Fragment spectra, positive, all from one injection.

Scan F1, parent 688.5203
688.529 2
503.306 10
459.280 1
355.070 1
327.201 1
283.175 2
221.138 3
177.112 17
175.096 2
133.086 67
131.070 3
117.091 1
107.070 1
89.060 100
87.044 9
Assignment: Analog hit: Polidocanol | CCCCCCCCCCCCOCCOCCOCCOCCOCCOCCOCCOCCOCCO | [M+NH4]+ | delta +88.0524 | +C4H8O2. Formula C34H70O12, [M+NH4]+. The formula is firmer than the structure. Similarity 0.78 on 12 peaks. Eluted at 10.8 min.
Assigned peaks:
87.044 C4H7O2+
89.060 C4H9O2+
107.070 C4H11O3+
117.091 C6H13O2+
131.070 C6H11O3+
133.086 C6H13O3+
175.096 C8H15O4+
177.112 C8H17O4+
221.138 C10H21O5+
283.175 C12H27O7+
327.201 C14H31O8+
459.280 C20H43O11+
503.306 C22H47O12+
688.529 precursor

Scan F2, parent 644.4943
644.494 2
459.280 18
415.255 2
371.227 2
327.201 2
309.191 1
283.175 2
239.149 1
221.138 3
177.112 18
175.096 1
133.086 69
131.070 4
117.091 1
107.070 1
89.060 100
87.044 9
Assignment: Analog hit: Polidocanol | CCCCCCCCCCCCOCCOCCOCCOCCOCCOCCOCCOCCOCCO | [M+NH4]+ | delta +44.0262 | +C2H4O. Formula C32H66O11, [M+NH4]+. Treat the relationship as a lead only. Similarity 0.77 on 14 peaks. Eluted at 10.9 min.
Assigned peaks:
87.044 C4H7O2+
89.060 C4H9O2+
107.070 C4H11O3+
117.091 C6H13O2+
131.070 C6H11O3+
133.086 C6H13O3+
175.096 C8H15O4+
177.112 C8H17O4+
221.138 C10H21O5+
239.149 C10H23O6+
283.175 C12H27O7+
309.191 C14H29O7+
327.201 C14H31O8+
371.227 C16H35O9+
415.255 C18H39O10+
459.280 C20H43O11+
644.494 precursor

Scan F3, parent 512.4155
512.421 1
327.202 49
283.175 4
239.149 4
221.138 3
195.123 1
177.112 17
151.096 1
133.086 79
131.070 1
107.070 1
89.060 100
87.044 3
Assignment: Likely formula C26H54O8 ([M+NH4]+, ion C26H58NO8+). Eluted at 10.9 min.
Assigned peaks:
89.060 C4H9O2+
133.086 C6H13O3+
177.112 C8H17O4+
239.149 C10H23O6+
327.202 C14H31O8+
512.421 precursor
Candidates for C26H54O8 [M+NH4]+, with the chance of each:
Dodecylheptaglycol, CCCCCCCCCCCCOCCOCCOCCOCCOCCOCCOCCO: 30%
CCCCCCCCCCC(C)OCCOCCOCCOCCOCCOCCOCCO (in silico): 5%
none of these: 65%

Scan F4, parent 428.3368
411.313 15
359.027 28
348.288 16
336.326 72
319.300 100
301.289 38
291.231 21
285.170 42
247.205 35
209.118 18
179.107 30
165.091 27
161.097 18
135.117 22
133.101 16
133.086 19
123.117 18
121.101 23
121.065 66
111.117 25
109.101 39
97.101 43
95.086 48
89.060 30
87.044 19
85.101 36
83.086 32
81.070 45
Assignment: Composition C24H46NO5+; not identified further. Eluted at 10.9 min.
Assigned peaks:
81.070 C6H9+
83.086 C6H11+
85.101 C6H13+
87.044 C4H7O2+
95.086 C7H11+
97.101 C7H13+
109.101 C8H13+
111.117 C8H15+
121.065 C8H9O+
121.101 C9H13+
123.117 C9H15+
133.101 C10H13+
135.117 C10H15+
161.097 C11H13O+
165.091 C10H13O2+
179.107 C11H15O2+
209.118 C12H17O3+
285.170 C15H25O5+
301.289 C22H37+
319.300 C22H39O+
336.326 C22H42NO+ (loss of C2H4O4)
348.288 C22H38NO2+ (loss of C2H8O3)

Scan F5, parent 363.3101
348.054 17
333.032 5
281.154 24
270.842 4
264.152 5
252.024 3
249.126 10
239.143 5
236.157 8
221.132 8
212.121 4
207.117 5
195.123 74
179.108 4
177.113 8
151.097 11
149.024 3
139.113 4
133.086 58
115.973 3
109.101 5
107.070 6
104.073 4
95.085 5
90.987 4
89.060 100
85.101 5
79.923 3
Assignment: Likely formula C20H42O5 ([M+H]+, ion C20H43O5+). Likely class: Organooxygen compounds. Eluted at 10.9 min.
Assigned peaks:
85.101 C6H13+
95.085 C7H11+
107.070 C4H11O3+
109.101 C8H13+
151.097 C6H15O4+
195.123 C8H19O5+
Candidates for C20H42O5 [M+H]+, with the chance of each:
3,6,9,12-Tetraoxatetracosan-1-ol, CCCCCCCCCCCCOCCOCCOCCOCCO: 30%
2-[2-[2-(2-dodecan-2-yloxyethoxy)ethoxy]ethoxy]ethanol, CCCCCCCCCCC(C)OCCOCCOCCOCCO: 8%
none of these: 62%

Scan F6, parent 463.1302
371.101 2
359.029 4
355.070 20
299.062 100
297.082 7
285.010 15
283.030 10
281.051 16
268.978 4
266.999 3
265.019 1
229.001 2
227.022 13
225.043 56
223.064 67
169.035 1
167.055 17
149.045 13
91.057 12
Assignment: Level 2: C23H25F3N2O5S | [M+H-2H2O]+ | CC1CN(c2ccc(OC(F)(F)F)cc2)CC(C)N1S(=O)(=O)c1cccc2c1CC(C(=O)O)C2. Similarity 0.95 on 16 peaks. Eluted at 11.0 min.
Assigned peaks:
91.057 C4H11S+
299.062 C16H9F2N2O2+
359.029 C17H9F2N2O3S+

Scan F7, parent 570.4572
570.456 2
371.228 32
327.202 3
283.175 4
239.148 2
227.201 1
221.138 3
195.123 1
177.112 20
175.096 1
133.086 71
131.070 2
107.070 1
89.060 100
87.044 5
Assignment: Likely formula C29H60O9 ([M+NH4]+, ion C29H64NO9+). Likely class: Organooxygen compounds. Eluted at 11.1 min.
Assigned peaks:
87.044 C4H7O2+
89.060 C4H9O2+
133.086 C6H13O3+
177.112 C8H17O4+
283.175 C12H27O7+
371.228 C16H35O9+
570.456 precursor
Candidates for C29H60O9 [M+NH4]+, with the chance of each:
CCCCCCCCCCCC(C)OCCOCCOCCOCCOCCOCCOCCOCCO: 26%
CCCCCCCCCCCCCOCCOCCOCCOCCOCCOCCOCCOCCO: 14%
CCCCCCCCCCC(CC)OCCOCCOCCOCCOCCOCCOCCOCCO (in silico): 4%
CCCCCCC(CCCCCC)OCCOCCOCCOCCOCCOCCOCCOCCO (in silico): 3%
none of these: 53%

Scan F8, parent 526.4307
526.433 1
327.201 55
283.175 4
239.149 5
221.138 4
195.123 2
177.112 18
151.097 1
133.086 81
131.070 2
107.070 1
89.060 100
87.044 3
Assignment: Likely formula C27H56O8 ([M+NH4]+, ion C27H60NO8+). Likely class: Organooxygen compounds. Eluted at 11.1 min.
Assigned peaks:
239.149 C10H23O6+
283.175 C12H27O7+
327.201 C14H31O8+
526.433 precursor
Candidates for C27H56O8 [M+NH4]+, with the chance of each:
CCCCCCCCCCCCCOCCOCCOCCOCCOCCOCCOCCO: 19%
CCCCCCCCCCCC(C)OCCOCCOCCOCCOCCOCCOCCO (in silico): 10%
none of these: 71%

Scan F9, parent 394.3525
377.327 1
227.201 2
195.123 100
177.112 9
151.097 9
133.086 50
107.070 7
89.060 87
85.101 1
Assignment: Likely formula C21H44O5 ([M+NH4]+, ion C21H48NO5+). Likely class: Organooxygen compounds. Eluted at 11.1 min.
Assigned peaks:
107.070 C4H11O3+
151.097 C6H15O4+
195.123 C8H19O5+
Candidates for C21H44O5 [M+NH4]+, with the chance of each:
2-[2-[2-(2-tridecoxyethoxy)ethoxy]ethoxy]ethanol, CCCCCCCCCCCCCOCCOCCOCCOCCO: 13%
2-[2-[2-(2-tridecan-7-yloxyethoxy)ethoxy]ethoxy]ethanol, CCCCCCC(CCCCCC)OCCOCCOCCOCCO: 6%
CCCCCCCCCCCC(C)OCCOCCOCCOCCO (in silico): 4%
none of these: 77%

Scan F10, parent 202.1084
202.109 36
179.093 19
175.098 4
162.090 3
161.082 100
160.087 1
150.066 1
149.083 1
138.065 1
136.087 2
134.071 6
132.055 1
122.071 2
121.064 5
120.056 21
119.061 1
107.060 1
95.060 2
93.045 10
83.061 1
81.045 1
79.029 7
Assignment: Composition C10H12N5+; not identified further. Eluted at 11.2 min.
Assigned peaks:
79.029 C4H3N2+
93.045 C5H5N2+
120.056 C6H6N3+ (loss of C4H6N2)
134.071 C7H8N3+ (loss of C3H4N2)
161.082 C8H9N4+ (loss of C2H3N)
202.109 precursor

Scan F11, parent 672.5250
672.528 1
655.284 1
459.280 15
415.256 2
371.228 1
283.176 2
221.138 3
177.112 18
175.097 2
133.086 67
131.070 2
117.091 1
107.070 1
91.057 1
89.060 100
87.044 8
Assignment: Likely formula C34H70O11 ([M+NH4]+, ion C34H74NO11+). Eluted at 11.3 min.
Assigned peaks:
87.044 C4H7O2+
89.060 C4H9O2+
133.086 C6H13O3+
177.112 C8H17O4+
459.280 C20H43O11+
672.528 precursor
Candidates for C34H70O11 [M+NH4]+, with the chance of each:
CCCCCCCCCCCCCCOCCOCCOCCOCCOCCOCCOCCOCCOCCOCCO: 28%
CCCCCCCCCCCCC(C)OCCOCCOCCOCCOCCOCCOCCOCCOCCOCCO (in silico): 5%
none of these: 67%

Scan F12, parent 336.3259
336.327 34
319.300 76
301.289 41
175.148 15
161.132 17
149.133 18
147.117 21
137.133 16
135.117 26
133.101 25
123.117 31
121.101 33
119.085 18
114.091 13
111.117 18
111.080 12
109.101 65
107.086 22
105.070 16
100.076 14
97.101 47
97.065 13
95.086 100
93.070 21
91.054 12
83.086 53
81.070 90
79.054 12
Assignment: Likely formula C22H41NO ([M+H]+, ion C22H42NO+). Eluted at 11.3 min.
Assigned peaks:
79.054 C6H7+
81.070 C6H9+
83.086 C6H11+
91.054 C7H7+
93.070 C7H9+
95.086 C7H11+
97.065 C6H9O+
97.101 C7H13+
100.076 C5H10NO+
105.070 C8H9+
107.086 C8H11+
109.101 C8H13+
111.080 C7H11O+
111.117 C8H15+
114.091 C6H12NO+
119.085 C9H11+
121.101 C9H13+
123.117 C9H15+
133.101 C10H13+
135.117 C10H15+
137.133 C10H17+
147.117 C11H15+
149.133 C11H17+
161.132 C12H17+
175.148 C13H19+
301.289 C22H37+ (loss of H2O + NH3)
319.300 C22H39O+ (loss of NH3)
336.327 precursor

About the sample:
Source given for the study: environmental samples
Mass spectrometer: Q Exactive
Study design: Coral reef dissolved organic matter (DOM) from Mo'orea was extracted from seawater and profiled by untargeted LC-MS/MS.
Setting: coral reef, Mo'orea
Material: seawater DOM (PPL extract)
Method: Q Exactive LC-MS/MS, PPL extract
Dataset: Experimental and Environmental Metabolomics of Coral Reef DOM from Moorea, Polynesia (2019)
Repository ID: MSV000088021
